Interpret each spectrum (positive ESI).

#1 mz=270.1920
86.0975 [5]
96.0833 [2]
98.0595 [17] C5H8NO+
99.0625 [3]
110.0595 [5] C6H8NO+
138.1270 [18] C9H16N+
141.1041 [11]
165.1377 [4]
166.1232 [13] C10H16NO+
169.0951 [4]
183.1487 [85] C10H19N2O+
184.1507 [7]
210.1599 [3]
211.1442 [100] C11H19N2O2+
212.1478 [16]
213.1473 [2]
253.1643 [5] C12H21N4O2+
270.1945 [12] precursor
Call: C12H24N5O2+; most likely C12H23N5O2 as [M+H]+. No structure assigned. Class: Carboxylic acids and derivatives. Confidence 0.96. RT = 0.8 min.
Candidates for C12H23N5O2 [M+H]+, with the chance of each: cyclo(L-Leu-Arg), CC(C)CC1NC(=O)C(CCCNC(=N)N)NC1=O, p=0.44 | CCC(C)C1NC(=O)C(CCCNC(=N)N)NC1=O (in silico), p=0.07 | something else, p=0.49

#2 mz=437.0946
120.0806 [5] C8H10N+
127.0506 [6]
136.0728 [10] C6H11NNaO+
151.0951 [5]
162.0589 [6]
165.1127 [6]
197.0796 [5] C10H13O4+
226.0836 [5] C12H13NNaO2+
230.0422 [100] C10H9NNaO4+
231.0432 [16]
240.0721 [5]
240.1059 [5]
240.1338 [5]
260.0943 [6]
282.0288 [11]
283.0929 [6]
295.1279 [5]
300.0421 [5]
Call: C20H18N2NaO8+; most likely C10H9NO4 as [2M+Na]+. No structure assigned. Class: Indoles and derivatives. Another ion of the same compound would help confirm this. Confidence 0.93. RT = 1.5 min

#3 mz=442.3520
84.0707 [7]
84.0901 [8]
85.0269 [13]
98.9754 [6]
123.1249 [7]
135.1167 [17] C10H15+
144.1028 [20]
147.1156 [10] C11H15+
163.1519 [7]
173.1396 [7]
175.1463 [6]
189.1671 [9]
255.0664 [6]
263.2352 [7]
267.1588 [6]
280.0416 [6]
289.0154 [6]
442.3520 [100] precursor
Call: Lipid: CAR 18:1;O (C25H47NO5, [M+H]+). RT = 5.5 min

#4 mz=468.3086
98.9818 [8]
140.0653 [13]
149.0194 [6]
184.0721 [100] C5H15NO4P+
185.0753 [14]
187.0592 [7]
197.1160 [11] C11H17O3+
202.1699 [5]
203.1791 [5] C15H23+
213.1673 [5]
221.1574 [7]
285.2448 [24] C20H31N+•
286.2473 [7]
296.1173 [5]
310.1449 [5]
325.3017 [5]
353.1475 [5]
447.2237 [5]
Call: The ion is C22H47NO7P+. Class: Glycerophospholipids. Confidence 0.92. RT = 5.8 min

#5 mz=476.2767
95.0855 [12] C7H11+
107.0702 [5] C4H11O3+
109.1345 [6]
119.0847 [9] C9H11+
131.0869 [10]
161.1281 [10]
185.1412 [7]
192.0695 [6]
203.1385 [6]
215.1717 [6]
246.1923 [6]
257.1803 [5]
304.2625 [10] C20H34NO+
322.9556 [7]
335.2570 [100] C21H35O3+
336.2568 [7]
367.2638 [6]
473.3100 [7]
Call: Level 3: LPE 18:3 | C23H42NO7P | [M+H]+. RT = 5.9 min

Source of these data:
Source: Mus musculus
MS platform: impact
Extract: methanol-water (1:1)
Health: healthy
Method: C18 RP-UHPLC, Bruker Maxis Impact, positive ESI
Material: caecum tissue
Data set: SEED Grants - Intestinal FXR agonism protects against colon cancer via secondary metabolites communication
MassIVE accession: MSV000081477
